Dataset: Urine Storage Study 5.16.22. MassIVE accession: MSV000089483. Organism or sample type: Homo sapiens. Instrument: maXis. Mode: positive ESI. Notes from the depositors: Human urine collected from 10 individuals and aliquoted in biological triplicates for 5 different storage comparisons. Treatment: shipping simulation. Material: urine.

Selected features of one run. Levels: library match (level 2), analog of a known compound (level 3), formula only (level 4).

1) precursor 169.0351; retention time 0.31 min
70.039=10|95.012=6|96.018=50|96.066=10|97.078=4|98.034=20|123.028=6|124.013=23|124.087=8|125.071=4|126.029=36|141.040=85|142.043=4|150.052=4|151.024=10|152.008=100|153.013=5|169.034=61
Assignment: [M+H]+ of C5H4N4O3. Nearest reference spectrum Uric acid, O=c1[nH]c(=O)c2[nH]c(=O)[nH]c2[nH]1; the fit is partial, so an isomer is as likely. Belongs to Imidazopyrimidines.
Assigned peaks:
  96.018: C3H2N3O+
  98.034: C3H4N3O+
  124.013: C4H2N3O2+
  126.029: C4H4N3O2+
  141.040: C4H5N4O2+
  151.024: C5H3N4O2+
  169.034: C5H5N4O3+ (precursor)

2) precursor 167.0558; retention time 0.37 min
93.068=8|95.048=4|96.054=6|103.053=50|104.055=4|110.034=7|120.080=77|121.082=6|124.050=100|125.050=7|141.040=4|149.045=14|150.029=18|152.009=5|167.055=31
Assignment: Ion C6H7N4O2+, likely [M+H]+ of C6H6N4O2; structure open. Class: Imidazopyrimidines. (p = 0.98).
Structure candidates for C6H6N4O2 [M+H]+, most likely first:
  3-Methylxanthine, Cn1c(=O)[nH]c(=O)c2[nH]cnc21: 17%
  7-methylxanthine, Cn1cnc2nc(O)nc(O)c21: 9%
  1-Methylxanthine, Cn1c(=O)[nH]c2nc[nH]c2c1=O: 7%
  2-methoxy-1,7-dihydropurin-6-one, COc1nc2nc[nH]c2c(=O)[nH]1: 3%
  none of these: 64%
Assigned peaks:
  96.054: C4H6N3+
  110.034: C4H4N3O+
  124.050: C5H6N3O+
  141.040: C4H5N4O2+
  149.045: C6H5N4O+
  150.029: C6H4N3O2+
  167.055: C6H7N4O2+ (precursor)

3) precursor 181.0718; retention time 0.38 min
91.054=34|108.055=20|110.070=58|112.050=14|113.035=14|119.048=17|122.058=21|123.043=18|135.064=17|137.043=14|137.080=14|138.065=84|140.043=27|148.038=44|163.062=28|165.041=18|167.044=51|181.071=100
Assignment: The ion is C7H9N4O2+. Class: Imidazopyrimidines. (p = 1.00).
Assigned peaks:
  108.055: C5H6N3+
  110.070: C5H8N3+
  112.050: C4H6N3O+
  113.035: C4H5N2O2+
  137.080: C6H9N4+
  138.065: C6H8N3O+
  163.062: C7H7N4O+
  165.041: C6H5N4O2+
  181.071: C7H9N4O2+ (precursor)

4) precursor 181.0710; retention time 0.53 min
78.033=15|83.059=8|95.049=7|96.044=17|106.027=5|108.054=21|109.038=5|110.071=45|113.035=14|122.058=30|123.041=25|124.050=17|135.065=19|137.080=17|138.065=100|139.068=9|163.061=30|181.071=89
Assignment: [M+H]+ of C7H8N4O2. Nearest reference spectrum Theobromine, Cn1cnc2c1c(=O)[nH]c(=O)n2C; the fit is partial, so an isomer is as likely.
Assigned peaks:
  83.059: C4H7N2+
  108.054: C5H6N3+
  109.038: C5H5N2O+
  110.071: C5H8N3+
  113.035: C4H5N2O2+
  135.065: C6H7N4+
  138.065: C6H8N3O+
  163.061: C7H7N4O+
  181.071: C7H9N4O2+ (precursor)

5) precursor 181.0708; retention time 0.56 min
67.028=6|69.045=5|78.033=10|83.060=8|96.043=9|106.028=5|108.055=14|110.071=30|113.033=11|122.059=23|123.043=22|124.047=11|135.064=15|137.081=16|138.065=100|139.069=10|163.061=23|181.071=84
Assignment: Theobromine, C7H8N4O2, [M+H]+, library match (level 2). SMILES Cn1cnc2c1c(=O)[nH]c(=O)n2C.
Assigned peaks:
  67.028: C3H3N2+
  69.045: C3H5N2+
  83.060: C4H7N2+
  108.055: C5H6N3+
  110.071: C5H8N3+
  113.033: C4H5N2O2+
  137.081: C6H9N4+
  138.065: C6H8N3O+
  163.061: C7H7N4O+
  181.071: C7H9N4O2+ (precursor)

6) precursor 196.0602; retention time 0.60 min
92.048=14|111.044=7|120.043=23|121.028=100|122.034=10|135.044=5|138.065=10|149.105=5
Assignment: Ion C9H10NO4+, likely [M+H]+ of C9H9NO4; structure open. Class: Benzene and substituted derivatives. (p = 0.98).
Structure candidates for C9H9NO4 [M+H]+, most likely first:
  Salicyluric acid, O=C(O)CNC(=O)c1ccccc1O: 9%
  4-Hydroxyhippuric acid, O=C(O)CNC(=O)c1ccc(O)cc1: 5%
  m-Hydroxyhippuric acid, O=C(O)CNC(=O)c1cccc(O)c1: 4%
  none of these: 82%
Assigned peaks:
  92.048: C6H6N+
  111.044: C6H7O2+
  120.043: C7H6NO+
  121.028: C7H5O2+
  135.044: C8H7O2+

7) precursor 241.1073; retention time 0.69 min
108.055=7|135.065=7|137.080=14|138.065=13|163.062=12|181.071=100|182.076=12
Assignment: No annotation.

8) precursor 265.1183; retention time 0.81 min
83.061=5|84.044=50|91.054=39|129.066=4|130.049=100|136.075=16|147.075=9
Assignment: Putatively Phenylacetylglutamine (C13H16N2O4, [M+H]+): NC(=O)CCC(NC(=O)Cc1ccccc1)C(=O)O.
Assigned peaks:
  83.061: C4H7N2+
  84.044: C4H6NO+
  91.054: C7H7+ benzyl/tropylium
  129.066: C5H9N2O2+
  130.049: C5H8NO3+ (*C(CCC(N)=O)C(=O)O)
  136.075: C8H10NO+ (*NC(=O)Cc1ccccc1)
  147.075: C5H11N2O3+ (*NC(CCC(N)=O)C(=O)O)

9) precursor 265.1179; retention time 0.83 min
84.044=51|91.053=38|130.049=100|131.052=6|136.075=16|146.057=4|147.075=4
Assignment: Neutral formula C13H16N2O4 ([M+H]+); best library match Phenylacetylglutamine, SMILES NC(=O)CCC(NC(=O)Cc1ccccc1)C(=O)O. Class: Organic acids and derivatives / Carboxylic acids and derivatives.
Assigned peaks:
  84.044: C4H6NO+
  91.053: C7H7+ benzyl/tropylium
  130.049: C5H8NO3+ (*C(CCC(N)=O)C(=O)O)
  136.075: C8H10NO+ (*NC(=O)Cc1ccccc1)
  147.075: C5H11N2O3+ (*NC(CCC(N)=O)C(=O)O)

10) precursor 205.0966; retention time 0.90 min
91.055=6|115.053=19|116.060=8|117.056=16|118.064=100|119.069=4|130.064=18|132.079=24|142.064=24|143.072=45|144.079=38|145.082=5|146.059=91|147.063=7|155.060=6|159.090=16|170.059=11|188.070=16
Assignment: [M+H]+ of Tryptophan (C11H12N2O2); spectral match. NC(Cc1c[nH]c2ccccc12)C(=O)O.
Assigned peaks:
  91.055: C7H7+
  115.053: C9H7+
  118.064: C8H8N+ (*c1c[nH]c2ccccc12)
  130.064: C9H8N+ indolylmethyl (quinolinium)
  132.079: C9H10N+ (*Cc1c[nH]c2ccccc12)
  142.064: C10H8N+
  144.079: C10H10N+
  146.059: C9H8NO+
  159.090: C10H11N2+ tryptophan immonium
  170.059: C11H8NO+
  188.070: C11H10NO2+

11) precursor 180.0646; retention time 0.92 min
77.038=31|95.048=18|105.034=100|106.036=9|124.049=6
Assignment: The ion is C9H10NO3+. Class: Benzene and substituted derivatives. (p = 1.00).
Assigned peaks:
  77.038: C6H5+
  95.048: C6H7O+
  105.034: C7H5O+

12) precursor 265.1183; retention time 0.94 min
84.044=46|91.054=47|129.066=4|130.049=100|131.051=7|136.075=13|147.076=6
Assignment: Level 2: Phenylacetylglutamine | C13H16N2O4 | [M+H]+ | NC(=O)CCC(NC(=O)Cc1ccccc1)C(=O)O. Class: Carboxylic acids and derivatives.
Assigned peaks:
  84.044: C4H6NO+
  91.054: C7H7+ benzyl/tropylium
  129.066: C5H9N2O2+
  130.049: C5H8NO3+ (*C(CCC(N)=O)C(=O)O)
  136.075: C8H10NO+ (*NC(=O)Cc1ccccc1)
  147.076: C5H11N2O3+ (*NC(CCC(N)=O)C(=O)O)
